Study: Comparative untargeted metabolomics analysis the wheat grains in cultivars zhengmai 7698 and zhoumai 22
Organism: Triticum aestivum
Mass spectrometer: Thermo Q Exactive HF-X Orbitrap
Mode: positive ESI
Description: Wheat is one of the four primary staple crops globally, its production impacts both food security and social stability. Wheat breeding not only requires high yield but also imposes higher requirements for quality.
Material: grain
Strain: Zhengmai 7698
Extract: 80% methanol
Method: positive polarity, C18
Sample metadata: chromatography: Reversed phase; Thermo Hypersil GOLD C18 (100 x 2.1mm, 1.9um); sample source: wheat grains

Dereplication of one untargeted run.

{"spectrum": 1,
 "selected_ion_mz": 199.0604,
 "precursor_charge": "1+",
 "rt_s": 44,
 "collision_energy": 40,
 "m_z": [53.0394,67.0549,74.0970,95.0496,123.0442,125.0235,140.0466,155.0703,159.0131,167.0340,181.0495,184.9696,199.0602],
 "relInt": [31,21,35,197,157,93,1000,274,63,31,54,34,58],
 "annotation": ["","C5H7+","","C6H7O+","C7H7O2+","C6H5O3+","C7H8O3+•","C8H11O3+","","C8H7O4+","C9H9O4+","","C9H11O5+ (precursor)"]}
Annotation: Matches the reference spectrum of Syringic acid. Formula C9H10O5, ion [M+H]+, structure COc1cc(C(=O)O)cc(OC)c1O. Belongs to Benzene and substituted derivatives.

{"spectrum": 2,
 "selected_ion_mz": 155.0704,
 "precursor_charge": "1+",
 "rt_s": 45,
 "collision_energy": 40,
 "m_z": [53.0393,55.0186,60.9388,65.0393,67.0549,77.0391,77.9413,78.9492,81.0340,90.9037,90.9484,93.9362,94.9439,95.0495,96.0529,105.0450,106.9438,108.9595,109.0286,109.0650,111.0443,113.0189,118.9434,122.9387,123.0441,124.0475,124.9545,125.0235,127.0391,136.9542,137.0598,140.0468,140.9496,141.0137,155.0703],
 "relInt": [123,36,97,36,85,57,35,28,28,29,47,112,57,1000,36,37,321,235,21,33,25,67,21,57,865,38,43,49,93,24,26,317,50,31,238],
 "annotation": ["C4H5+","","","","C5H7+","C6H5+","","","","","","","","C6H7O+","","","","","","","","","","","C7H7O2+","","","C6H5O3+","C6H7O3+","","","C7H8O3+•","","","C8H11O3+ (precursor)"]}
Annotation: The ion is C8H11O3+. May be an in-source fragment. Confidence 1.00.

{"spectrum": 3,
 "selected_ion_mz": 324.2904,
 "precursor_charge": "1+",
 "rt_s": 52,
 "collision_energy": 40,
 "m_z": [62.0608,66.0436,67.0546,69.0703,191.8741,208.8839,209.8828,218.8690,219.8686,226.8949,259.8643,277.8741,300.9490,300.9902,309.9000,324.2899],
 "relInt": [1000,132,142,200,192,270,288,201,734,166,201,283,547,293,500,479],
 "annotation": ["C2H8NO+","","C5H7+","C5H9+","","","","","","","","","","","","C20H38NO2+ (precursor)"]}
Annotation: [M+H]+ of NAE 18:2, C20H37NO2 (rule-based lipid annotation). Double-bond position and branching are not determined.

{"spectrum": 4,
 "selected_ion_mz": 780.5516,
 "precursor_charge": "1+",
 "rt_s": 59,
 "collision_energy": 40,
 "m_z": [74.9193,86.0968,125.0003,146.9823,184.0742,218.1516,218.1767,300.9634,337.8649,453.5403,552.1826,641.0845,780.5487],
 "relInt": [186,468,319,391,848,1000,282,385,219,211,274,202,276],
 "annotation": ["","C5H12N+","C2H6O4P+","","C5H15NO4P+","","C11H24NO3+","","","","","","C44H79NO8P+ (precursor)"]}
Annotation: Lipid PC 36:5 (C44H78NO8P, [M+H]+); chains and positions are not fixed. Confidence 1.00.

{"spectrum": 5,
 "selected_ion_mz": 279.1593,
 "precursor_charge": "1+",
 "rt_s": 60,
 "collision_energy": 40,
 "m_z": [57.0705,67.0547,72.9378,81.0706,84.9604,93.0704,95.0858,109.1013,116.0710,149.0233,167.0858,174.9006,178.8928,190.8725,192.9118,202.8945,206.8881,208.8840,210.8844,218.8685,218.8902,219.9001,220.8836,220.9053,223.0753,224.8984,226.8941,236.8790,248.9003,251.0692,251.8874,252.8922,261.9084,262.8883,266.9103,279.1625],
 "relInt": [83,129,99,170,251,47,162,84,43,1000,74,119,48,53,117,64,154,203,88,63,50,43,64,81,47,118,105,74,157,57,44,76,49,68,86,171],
 "annotation": ["C4H9+","C5H7+","","C6H9+","","C7H9+","C7H11+","C8H13+","","C8H5O3+","C13H11+","","","","","","","","","","","","","","","","","","","","","","","","","C16H23O4+ (precursor)"]}
Annotation: The ion is C16H23O4+. Confidence 0.99.
Ranked candidates for C16H22O4 [M+H]+: 26% Dibutyl phthalate, CCCCOC(=O)c1ccccc1C(=O)OCCCC; 6% Diisobutyl phthalate, CC(C)COC(=O)c1ccccc1C(=O)OCC(C)C; 5% Octyl hydrogen phthalate, CCCCCCCCOC(=O)c1ccccc1C(=O)O; 4% 2-Methyl butyl propyl phthalate, CCCOC(=O)c1ccccc1C(=O)OCC(C)CC; 59% not listed

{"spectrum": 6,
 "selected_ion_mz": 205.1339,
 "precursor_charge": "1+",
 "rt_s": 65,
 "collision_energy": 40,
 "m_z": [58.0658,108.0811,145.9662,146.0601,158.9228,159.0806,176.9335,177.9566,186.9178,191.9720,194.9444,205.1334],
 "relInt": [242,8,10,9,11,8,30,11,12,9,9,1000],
 "annotation": ["C3H8N+","","","","","","","","","","","C12H17N2O+ (precursor)"]}
Annotation: Likely formula C12H16N2O ([M+H]+, ion C12H17N2O+). Confidence 0.91.
Ranked candidates for C12H16N2O [M+H]+: 48% N-Methylcytisine, CN1CC2CC(C1)c1cccc(=O)n1C2; 52% not listed

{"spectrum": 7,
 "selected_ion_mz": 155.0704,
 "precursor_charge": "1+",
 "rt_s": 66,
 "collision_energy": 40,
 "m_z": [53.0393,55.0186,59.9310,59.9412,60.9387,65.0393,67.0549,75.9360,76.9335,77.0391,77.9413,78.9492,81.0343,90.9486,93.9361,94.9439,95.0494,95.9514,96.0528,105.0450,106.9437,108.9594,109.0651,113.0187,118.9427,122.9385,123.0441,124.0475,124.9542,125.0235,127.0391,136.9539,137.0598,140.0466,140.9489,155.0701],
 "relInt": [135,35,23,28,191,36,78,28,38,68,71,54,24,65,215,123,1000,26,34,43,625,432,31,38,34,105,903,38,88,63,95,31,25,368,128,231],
 "annotation": ["C4H5+","","","","","","C5H7+","","","C6H5+","","","","","","","C6H7O+","","","","","","","","","","C7H7O2+","","","C6H5O3+","C6H7O3+","","","C7H8O3+•","","C8H11O3+ (precursor)"]}
Annotation: The ion is C8H11O3+. May be an in-source fragment. Confidence 1.00.

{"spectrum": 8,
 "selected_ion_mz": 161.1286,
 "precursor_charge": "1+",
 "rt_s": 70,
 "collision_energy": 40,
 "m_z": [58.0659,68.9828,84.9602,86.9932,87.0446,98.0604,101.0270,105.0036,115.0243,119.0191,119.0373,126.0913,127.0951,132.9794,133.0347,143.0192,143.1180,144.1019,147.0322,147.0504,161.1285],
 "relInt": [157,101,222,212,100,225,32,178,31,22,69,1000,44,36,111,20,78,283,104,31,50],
 "annotation": ["C3H8N+","","","","C4H7O2+","C5H8NO+","","","","","","C7H12NO+","","","","","C7H15N2O+","C7H14NO2+","","","C7H17N2O2+ (precursor)"]}
Annotation: The ion is C7H17N2O2+. Confidence 1.00.

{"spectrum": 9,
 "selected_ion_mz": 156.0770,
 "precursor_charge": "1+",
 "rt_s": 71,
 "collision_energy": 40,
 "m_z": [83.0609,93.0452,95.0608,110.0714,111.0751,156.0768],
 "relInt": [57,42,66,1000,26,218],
 "annotation": ["C4H7N2+ (piece *Cc1cnc[nH]1)","C5H5N2+","C5H7N2+","C5H8N3+ histidine immonium","","C6H10N3O2+ (precursor)"]}
Annotation: histidine, C6H9N3O2, [M+H]+, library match (level 2). SMILES NC(Cc1cnc[nH]1)C(=O)O

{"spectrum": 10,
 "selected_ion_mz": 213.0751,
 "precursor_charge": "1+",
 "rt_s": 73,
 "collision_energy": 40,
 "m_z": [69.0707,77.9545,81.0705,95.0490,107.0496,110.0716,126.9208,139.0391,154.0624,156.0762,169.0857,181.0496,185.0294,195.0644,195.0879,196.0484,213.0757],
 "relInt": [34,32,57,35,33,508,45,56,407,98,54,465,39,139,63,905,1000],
 "annotation": ["","","","","","C5H8N3+","","","","C6H10N3O2+","C5H14KN4+","C5H10KN4O+","","C6H12KN4O+","","C6H11KN3O2+","C6H14KN4O2+ (precursor)"]}
Annotation: The ion is C6H14KN4O2+. Class: Carboxylic acids and derivatives. Another ion of the same compound would help confirm this. Confidence 0.98.

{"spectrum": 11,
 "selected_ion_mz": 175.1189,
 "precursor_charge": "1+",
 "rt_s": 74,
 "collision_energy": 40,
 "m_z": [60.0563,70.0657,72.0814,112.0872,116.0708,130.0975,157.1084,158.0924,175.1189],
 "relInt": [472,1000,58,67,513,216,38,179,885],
 "annotation": ["","C4H8N+","C4H10N+","C5H10N3+","C5H10NO2+ (piece *CCCC(N)C(=O)O)","C5H12N3O+","C6H13N4O+","C6H12N3O2+","C6H15N4O2+ (precursor)"]}
Annotation: [M+H]+, C6H14N4O2, C(N)(CCCNC(=N)N)C(=O)O, Arginine [level 2]. Belongs to Organic acids and derivatives / Carboxylic acids and derivatives.

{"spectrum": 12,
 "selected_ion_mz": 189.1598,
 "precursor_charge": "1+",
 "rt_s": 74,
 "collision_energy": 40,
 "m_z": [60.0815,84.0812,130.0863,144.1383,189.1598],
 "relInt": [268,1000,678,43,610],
 "annotation": ["C3H10N+","C5H10N+","C6H12NO2+","C8H18NO+","C9H21N2O2+ (precursor)"]}
Annotation: The ion is C9H21N2O2+. Class: Carboxylic acids and derivatives. Confidence 1.00.
